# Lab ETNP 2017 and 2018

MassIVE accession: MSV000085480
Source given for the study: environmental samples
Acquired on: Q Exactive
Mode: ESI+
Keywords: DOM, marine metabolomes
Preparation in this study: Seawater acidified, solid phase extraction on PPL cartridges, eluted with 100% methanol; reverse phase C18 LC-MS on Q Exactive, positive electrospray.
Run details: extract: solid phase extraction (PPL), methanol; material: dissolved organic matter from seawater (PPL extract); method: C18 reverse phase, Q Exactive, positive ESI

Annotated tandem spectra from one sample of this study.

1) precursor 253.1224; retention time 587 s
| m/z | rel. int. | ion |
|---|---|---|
| 105.0335 | 5 | C7H5O+ |
| 175.0753 | 92 | C11H11O2+ |
| 207.0804 | 12 | C15H11O+ |
| 220.0883 | 5 |  |
| 235.1117 | 100 | C17H15O+ |
| 253.1215 | 66 | C17H17O2+ (precursor) |
Best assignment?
Likely formula C17H16O2 ([M+H]+, ion C17H17O2+).

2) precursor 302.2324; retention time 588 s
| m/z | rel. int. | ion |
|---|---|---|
| 81.0700 | 28 | C6H9+ |
| 85.0649 | 50 | C5H9O+ |
| 88.0757 | 5 |  |
| 95.0491 | 24 | C6H7O+ |
| 95.0855 | 36 | C7H11+ |
| 113.0597 | 100 | C6H9O2+ |
| 131.0702 | 74 | C6H11O3+ |
| 137.1324 | 15 | C10H17+ |
| 155.1430 | 8 | C10H19O+ |
| 267.1951 | 13 | C16H27O3+ |
| 285.2067 | 13 | C16H29O4+ |
What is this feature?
Ion formula C16H32NO4+; adduct and structure open.

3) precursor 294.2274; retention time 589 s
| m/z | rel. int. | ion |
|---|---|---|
| 87.0441 | 83 | C4H7O2+ |
| 97.1012 | 6 | C7H13+ |
| 115.1117 | 100 | C7H15O+ |
| 117.0908 | 36 | C6H13O2+ |
| 173.1536 | 76 | C10H21O2+ |
| 249.2052 | 12 | C13H29O4+ |
| 277.2004 | 21 | C14H29O5+ |
What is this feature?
Likely formula C14H28O5 ([M+NH4]+, ion C14H32NO5+).
Candidates for C14H28O5 [M+NH4]+, with the chance of each: 2-[2-(2-butoxypropoxy)propoxy]propyl formate, CCCCOC(C)COC(C)COC(C)COC=O, p=0.09; CCCCOCC(C)OCC(C)OCC(C)OC=O (in silico), p=0.07; CCCCOCCCOCCCOCCCOC=O (in silico), p=0.03; 2-[2-(2-butan-2-yloxypropoxy)propoxy]propyl formate, CCC(C)OC(C)COC(C)COC(C)COC=O, p=0.03; something else, p=0.78

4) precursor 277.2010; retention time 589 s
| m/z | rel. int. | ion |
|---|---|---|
| 80.9478 | 7 |  |
| 87.0442 | 100 | C4H7O2+ |
| 115.1117 | 43 | C7H15O+ |
| 117.0908 | 15 | C6H13O2+ |
| 138.9155 | 6 |  |
| 145.1015 | 9 | C11H13+ |
| 147.1174 | 8 | C11H15+ |
| 159.1167 | 12 | C12H15+ |
| 173.1533 | 31 | C10H21O2+ |
| 201.1633 | 54 |  |
| 259.1677 | 27 |  |
Annotation?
Likely formula C14H28O5 ([M+H]+, ion C14H29O5+).

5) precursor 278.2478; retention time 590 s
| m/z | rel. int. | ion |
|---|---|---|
| 79.0546 | 18 | C6H7+ |
| 81.0701 | 87 | C6H9+ |
| 93.0698 | 34 | C7H9+ |
| 95.0855 | 100 | C7H11+ |
| 107.0855 | 31 | C8H11+ |
| 109.1012 | 54 | C8H13+ |
| 121.1013 | 33 | C9H13+ |
| 123.1168 | 31 | C9H15+ |
| 131.0857 | 22 | C10H11+ |
| 133.1011 | 16 | C10H13+ |
| 135.1165 | 30 | C10H15+ |
| 137.1324 | 15 | C10H17+ |
| 145.1012 | 15 | C11H13+ |
| 149.1322 | 24 | C11H17+ |
| 159.1174 | 22 |  |
| 161.1325 | 18 | C12H17+ |
| 163.1483 | 25 | C12H19+ |
| 173.1322 | 20 |  |
| 177.1640 | 21 | C13H21+ |
| 243.2102 | 46 | C18H27+ |
| 261.2211 | 89 | C18H29O+ |
| 278.2472 | 39 | C18H32NO+ (precursor) |
What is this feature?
Ion formula C18H32NO+; adduct and structure open.

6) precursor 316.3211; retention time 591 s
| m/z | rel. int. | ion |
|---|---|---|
| 85.1013 | 2 | C6H13+ |
| 88.0757 | 11 |  |
| 106.0862 | 21 |  |
| 298.3101 | 1 | C19H40NO+ |
| 316.3208 | 100 | C19H42NO2+ (precursor) |
Identity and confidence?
Ion formula C19H42NO2+; adduct and structure open.

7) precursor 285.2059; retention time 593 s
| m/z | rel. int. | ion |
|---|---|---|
| 80.9480 | 11 |  |
| 81.0700 | 39 | C6H9+ |
| 85.0649 | 78 | C5H9O+ |
| 95.0491 | 29 | C6H7O+ |
| 95.0856 | 47 | C7H11+ |
| 113.0596 | 100 | C6H9O2+ |
| 131.0703 | 64 | C6H11O3+ |
| 137.1324 | 11 | C10H17+ |
| 155.1430 | 4 | C10H19O+ |
Best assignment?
Ion formula C16H29O4+; adduct and structure open.

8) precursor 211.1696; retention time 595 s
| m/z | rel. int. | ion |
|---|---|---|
| 85.0285 | 25 | C4H5O2+ |
| 95.0852 | 4 | C7H11+ |
| 97.0648 | 100 | C6H9O+ |
| 97.1013 | 6 | C7H13+ |
| 109.1010 | 6 | C8H13+ |
| 115.1119 | 17 | C7H15O+ |
| 123.0803 | 8 | C8H11O+ |
| 137.0961 | 17 | C9H13O+ |
| 141.0909 | 8 | C8H13O2+ |
| 152.0069 | 7 |  |
| 155.1067 | 51 | C9H15O2+ |
| 193.1588 | 17 | C13H21O+ |
| 211.1693 | 72 | C13H23O2+ (precursor) |
Identity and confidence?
Ion formula C13H23O2+; adduct and structure open.

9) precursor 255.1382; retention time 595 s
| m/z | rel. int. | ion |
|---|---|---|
| 91.0543 | 15 | C7H7+ |
| 105.0335 | 100 | C7H5O+ |
| 115.0540 | 14 | C9H7+ |
| 131.0857 | 7 | C10H11+ |
| 149.0963 | 8 | C10H13O+ |
| 159.0806 | 18 | C11H11O+ |
| 163.0756 | 8 | C10H11O2+ |
| 167.0854 | 6 | C13H11+ |
| 181.0655 | 6 | C13H9O+ |
| 194.1089 | 15 | C15H14+• |
| 195.1379 | 15 |  |
| 199.0755 | 10 | C13H11O2+ |
| 209.1325 | 36 | C16H17+ |
| 222.1041 | 31 | C16H14O+• |
| 227.1436 | 22 | C16H19O+ |
| 237.1277 | 33 | C17H17O+ |
| 255.1374 | 40 | C17H19O2+ (precursor) |
What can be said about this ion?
Ion formula C17H19O2+; adduct and structure open.

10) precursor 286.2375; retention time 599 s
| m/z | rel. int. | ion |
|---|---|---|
| 81.0701 | 5 | C6H9+ |
| 95.0854 | 6 | C7H11+ |
| 109.1011 | 7 | C8H13+ |
| 121.1014 | 4 | C9H13+ |
| 191.1796 | 5 | C14H23+ |
| 208.2063 | 17 | C14H26N+ |
| 209.1902 | 5 | C14H25O+ |
| 254.2115 | 100 | C15H28NO2+ |
What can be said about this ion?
Ion formula C16H32NO3+; adduct and structure open.

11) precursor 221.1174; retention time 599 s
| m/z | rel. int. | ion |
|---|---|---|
| 79.0545 | 4 | C6H7+ |
| 81.0700 | 9 | C6H9+ |
| 99.0804 | 9 | C6H11O+ |
| 105.0335 | 100 | C7H5O+ |
| 123.0440 | 11 | C7H7O2+ |
| 221.1174 | 39 | C13H17O3+ (precursor) |
Which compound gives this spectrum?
Ion formula C13H17O3+; adduct and structure open. Class: Benzene and substituted derivatives.

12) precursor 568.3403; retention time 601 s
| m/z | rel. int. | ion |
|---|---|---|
| 86.0964 | 26 | C5H12N+ |
| 89.0600 | 6 |  |
| 104.1069 | 79 | C5H14NO+ |
| 164.9380 | 5 |  |
| 184.0732 | 100 | C5H15NO4P+ |
| 191.9340 | 6 |  |
| 213.8243 | 6 |  |
| 343.3155 | 5 |  |
| 408.7324 | 7 |  |
| 568.3408 | 9 | C30H51NO7P+ (precursor) |
Which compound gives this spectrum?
LPC 22:6, C30H50NO7P, [M+H]+; lysophosphatidylcholine by its class-specific fragments.

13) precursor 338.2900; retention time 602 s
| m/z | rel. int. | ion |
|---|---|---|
| 81.0701 | 6 | C6H9+ |
| 85.1010 | 10 | C6H13+ |
| 89.0596 | 100 |  |
| 91.0543 | 32 | C7H7+ |
| 93.0702 | 7 | C7H9+ |
| 95.0854 | 8 | C7H11+ |
| 107.0854 | 28 | C8H11+ |
| 108.9788 | 6 |  |
| 121.1008 | 13 | C9H13+ |
| 133.0856 | 49 |  |
| 159.1173 | 11 | C12H15+ |
| 161.0360 | 6 |  |
| 177.1121 | 9 |  |
| 195.1220 | 49 | C8H19O5+ |
| 235.1624 | 6 |  |
| 246.0944 | 6 |  |
| 321.2626 | 70 | C17H37O5+ |
What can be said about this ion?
Likely formula C17H36O5 ([M+NH4]+, ion C17H40NO5+).
Candidates for C17H36O5 [M+NH4]+, with the chance of each: 2-[2-[2-(2-nonoxyethoxy)ethoxy]ethoxy]ethanol, CCCCCCCCCOCCOCCOCCOCCO, p=0.34; 2-[2-[2-[2-(7-methyloctoxy)ethoxy]ethoxy]ethoxy]ethanol, CC(C)CCCCCCOCCOCCOCCOCCO, p=0.06; something else, p=0.60

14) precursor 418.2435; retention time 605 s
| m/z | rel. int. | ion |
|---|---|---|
| 79.0544 | 20 | C6H7+ |
| 81.0701 | 32 | C6H9+ |
| 83.0493 | 12 | C5H7O+ |
| 85.0648 | 8 | C5H9O+ |
| 91.0544 | 10 | C7H7+ |
| 93.0699 | 100 | C7H9+ |
| 95.0853 | 9 | C7H11+ |
| 97.0648 | 5 | C6H9O+ |
| 99.0440 | 43 | C5H7O2+ |
| 101.0599 | 10 | C5H9O2+ |
| 105.0698 | 11 | C8H9+ |
| 107.0856 | 44 | C8H11+ |
| 109.0648 | 22 | C7H9O+ |
| 110.0965 | 8 |  |
| 117.0546 | 55 | C5H9O3+ |
| 121.1012 | 34 | C9H13+ |
| 133.1011 | 44 | C10H13+ |
| 149.0964 | 7 | C10H13O+ |
| 151.1118 | 25 | C10H15O+ |
| 168.1384 | 22 | C10H18NO+ |
What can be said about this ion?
Ion formula C20H36NO8+; adduct and structure open.

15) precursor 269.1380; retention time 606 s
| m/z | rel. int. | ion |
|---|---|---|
| 95.0854 | 5 | C7H11+ |
| 111.0440 | 10 | C6H7O2+ |
| 115.0389 | 6 | C5H7O3+ |
| 147.1169 | 4 | C11H15+ |
| 153.0545 | 14 | C8H9O3+ |
| 181.0497 | 4 | C9H9O4+ |
| 191.1065 | 7 | C12H15O2+ |
| 209.1172 | 100 | C12H17O3+ |
| 237.1121 | 47 | C13H17O4+ |
| 251.2003 | 8 |  |
Identity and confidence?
Likely formula C14H20O5 ([M+H]+, ion C14H21O5+).
Candidates for C14H20O5 [M+H]+, with the chance of each: methyl 5-(4,4-dimethyl-2,6-dioxocyclohexyl)-5-oxopentanoate, COC(=O)CCCC(=O)C1C(=O)CC(C)(C)CC1=O, p=0.17; COC(=O)CC1CCOC(=O)C12CC(C)(C)CC2=O, p=0.12; COC(=O)CCC(O)=C1C(=O)CC(C)(C)C(C)C1=O (in silico), p=0.04; something else, p=0.67

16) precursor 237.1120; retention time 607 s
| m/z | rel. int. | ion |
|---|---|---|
| 90.9766 | 25 |  |
| 107.0853 | 4 | C8H11+ |
| 109.1011 | 4 | C8H13+ |
| 111.0439 | 23 | C6H7O2+ |
| 123.1172 | 6 | C9H15+ |
| 135.0440 | 4 | C8H7O2+ |
| 153.0545 | 19 | C8H9O3+ |
| 160.0685 | 7 |  |
| 172.9772 | 6 |  |
| 178.0971 | 6 |  |
| 181.0499 | 5 | C9H9O4+ |
| 181.1223 | 7 | C11H17O2+ |
| 191.1062 | 16 | C12H15O2+ |
| 209.1170 | 100 | C12H17O3+ |
| 237.1125 | 20 | C13H17O4+ (precursor) |
Annotation?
Ion formula C13H17O4+; adduct and structure open.

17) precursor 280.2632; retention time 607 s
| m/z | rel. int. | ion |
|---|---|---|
| 81.0700 | 87 | C6H9+ |
| 83.0856 | 54 | C6H11+ |
| 93.0698 | 24 | C7H9+ |
| 95.0855 | 100 | C7H11+ |
| 97.1012 | 36 | C7H13+ |
| 100.0757 | 18 | C5H10NO+ |
| 107.0854 | 23 | C8H11+ |
| 109.1011 | 73 | C8H13+ |
| 114.0913 | 19 | C6H12NO+ |
| 119.0855 | 26 | C9H11+ |
| 121.1011 | 29 | C9H13+ |
| 123.1167 | 31 | C9H15+ |
| 133.1012 | 40 | C10H13+ |
| 135.1167 | 23 | C10H15+ |
| 147.1168 | 29 | C11H15+ |
| 149.1325 | 20 | C11H17+ |
| 161.1323 | 27 |  |
| 163.1480 | 18 | C12H19+ |
| 175.1482 | 20 |  |
| 245.2262 | 72 | C18H29+ |
| 263.2366 | 67 | C18H31O+ |
| 280.2629 | 50 | C18H34NO+ (precursor) |
What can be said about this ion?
Ion formula C18H34NO+; adduct and structure open. Possibly formed in the source.

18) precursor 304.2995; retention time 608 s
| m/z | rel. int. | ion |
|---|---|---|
| 90.9765 | 3 |  |
| 91.0542 | 44 | C7H7+ |
| 212.2372 | 27 | C14H30N+ |
| 213.1490 | 4 |  |
| 304.2993 | 100 | C21H38N+ (precursor) |
Best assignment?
Benzododecinium, CCCCCCCCCCCC[N+](C)(C)Cc1ccccc1 or a close isomer (C21H38N, [M]+). Class: Benzene and substituted derivatives.
Candidates for C21H38N [M]+, with the chance of each: Benzododecinium, CCCCCCCCCCCC[N+](C)(C)Cc1ccccc1, p=0.97; something else, p=0.03

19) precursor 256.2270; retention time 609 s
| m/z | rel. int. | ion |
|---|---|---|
| 79.0542 | 15 | C6H7+ |
| 81.0700 | 86 | C6H9+ |
| 83.0857 | 59 | C6H11+ |
| 95.0855 | 100 | C7H11+ |
| 97.1012 | 84 | C7H13+ |
| 107.0856 | 29 | C8H11+ |
| 109.1011 | 60 | C8H13+ |
| 111.1167 | 45 | C8H15+ |
| 119.0854 | 17 | C9H11+ |
| 121.1009 | 49 | C9H13+ |
| 123.1164 | 36 | C9H15+ |
| 125.0961 | 14 | C8H13O+ |
| 133.1013 | 27 | C10H13+ |
| 137.1322 | 22 | C10H17+ |
| 139.1111 | 21 | C9H15O+ |
| 147.1171 | 31 |  |
| 151.1117 | 17 |  |
| 161.1329 | 16 | C12H17+ |
| 179.1795 | 15 | C13H23+ |
| 203.1794 | 80 | C15H23+ |
| 221.1900 | 46 | C15H25O+ |
| 256.2276 | 37 | C15H30NO2+ (precursor) |
What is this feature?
Ion formula C15H30NO2+; adduct and structure open.

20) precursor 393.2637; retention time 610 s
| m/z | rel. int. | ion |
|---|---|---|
| 97.0648 | 4 | C6H9O+ |
| 109.1011 | 34 | C8H13+ |
| 113.0592 | 5 | C6H9O2+ |
| 137.0961 | 100 | C9H13O+ |
| 153.0911 | 41 | C9H13O2+ |
| 155.1069 | 7 | C9H15O2+ |
| 165.1278 | 7 | C11H17O+ |
| 183.1375 | 34 | C11H19O2+ |
| 193.1221 | 28 | C12H17O2+ |
| 211.1319 | 28 | C12H19O3+ |
| 381.3834 | 4 |  |
| 393.2609 | 17 | C23H37O5+ (precursor) |
Which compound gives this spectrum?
Ion formula C23H37O5+; adduct and structure open.

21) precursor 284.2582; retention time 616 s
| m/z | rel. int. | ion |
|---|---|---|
| 81.0700 | 100 | C6H9+ |
| 83.0857 | 59 | C6H11+ |
| 87.9771 | 40 |  |
| 95.0855 | 92 | C7H11+ |
| 97.1012 | 63 | C7H13+ |
| 109.1011 | 56 | C8H13+ |
| 111.1170 | 24 | C8H15+ |
| 119.0854 | 23 | C9H11+ |
| 121.1012 | 29 | C9H13+ |
| 123.1169 | 45 | C9H15+ |
| 133.1011 | 21 | C10H13+ |
| 135.1163 | 22 | C10H15+ |
| 141.1273 | 73 | C9H17O+ |
| 147.1166 | 23 | C11H15+ |
| 149.1326 | 29 | C11H17+ |
| 152.9646 | 30 |  |
| 210.1483 | 39 |  |
| 231.2100 | 53 | C17H27+ |
| 243.1357 | 60 |  |
| 249.2212 | 63 | C17H29O+ |
| 267.2318 | 29 | C17H31O2+ |
| 284.2606 | 48 | C17H34NO2+ (precursor) |
Identity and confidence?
Ion formula C17H34NO2+; adduct and structure open.

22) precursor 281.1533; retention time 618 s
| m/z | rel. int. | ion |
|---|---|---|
| 175.0753 | 100 | C11H11O2+ |
| 235.1122 | 5 | C17H15O+ |
| 263.1428 | 95 | C19H19O+ |
| 281.1532 | 56 | C19H21O2+ (precursor) |
What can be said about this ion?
Likely formula C19H20O2 ([M+H]+, ion C19H21O2+).

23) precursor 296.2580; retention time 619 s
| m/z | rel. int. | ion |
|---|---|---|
| 79.0545 | 11 | C6H7+ |
| 81.0700 | 38 | C6H9+ |
| 83.0856 | 20 | C6H11+ |
| 93.0699 | 22 | C7H9+ |
| 95.0855 | 38 | C7H11+ |
| 97.1009 | 10 | C7H13+ |
| 107.0855 | 25 | C8H11+ |
| 109.1011 | 25 | C8H13+ |
| 121.1011 | 22 | C9H13+ |
| 123.1169 | 12 | C9H15+ |
| 135.0801 | 9 | C9H11O+ |
| 135.1167 | 31 | C10H15+ |
| 137.1321 | 8 | C10H17+ |
| 149.1325 | 9 | C11H17+ |
| 153.0918 | 8 | C9H13O2+ |
| 153.1273 | 56 | C10H17O+ |
| 170.1177 | 12 | C9H16NO2+ |
| 233.2263 | 19 | C17H29+ |
| 243.2105 | 20 | C18H27+ |
| 261.2209 | 34 | C18H29O+ |
| 279.2312 | 100 | C18H31O2+ |
| 296.2578 | 32 | C18H34NO2+ (precursor) |
Which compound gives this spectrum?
Ion formula C18H34NO2+; adduct and structure open.

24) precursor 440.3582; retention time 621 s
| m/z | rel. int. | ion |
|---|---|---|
| 85.1012 | 24 | C6H13+ |
| 89.0597 | 100 | C4H9O2+ |
| 133.0859 | 63 | C6H13O3+ |
| 177.1117 | 19 | C8H17O4+ |
| 229.2160 | 13 | C14H29O2+ |
| 283.1743 | 15 | C12H27O7+ |
| 423.3306 | 26 | C22H47O7+ |
What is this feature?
Likely formula C22H46O7 ([M+NH4]+, ion C22H50NO7+). Class: Organooxygen compounds.
Candidates for C22H46O7 [M+NH4]+, with the chance of each: CCCCCCCCCCOCCOCCOCCOCCOCCOCCO, p=0.45; CC(C)CCCCCCCOCCOCCOCCOCCOCCOCCO, p=0.06; something else, p=0.49

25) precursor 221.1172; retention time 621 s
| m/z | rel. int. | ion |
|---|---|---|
| 137.0596 | 18 | C8H9O2+ |
| 161.0961 | 75 | C11H13O+ |
| 165.0546 | 100 | C9H9O3+ |
| 175.1117 | 18 | C12H15O+ |
| 179.1066 | 82 | C11H15O2+ |
| 193.1223 | 5 | C12H17O2+ |
| 203.1064 | 16 | C13H15O2+ |
| 221.1173 | 82 | C13H17O3+ (precursor) |
What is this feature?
Ion formula C13H17O3+; adduct and structure open.
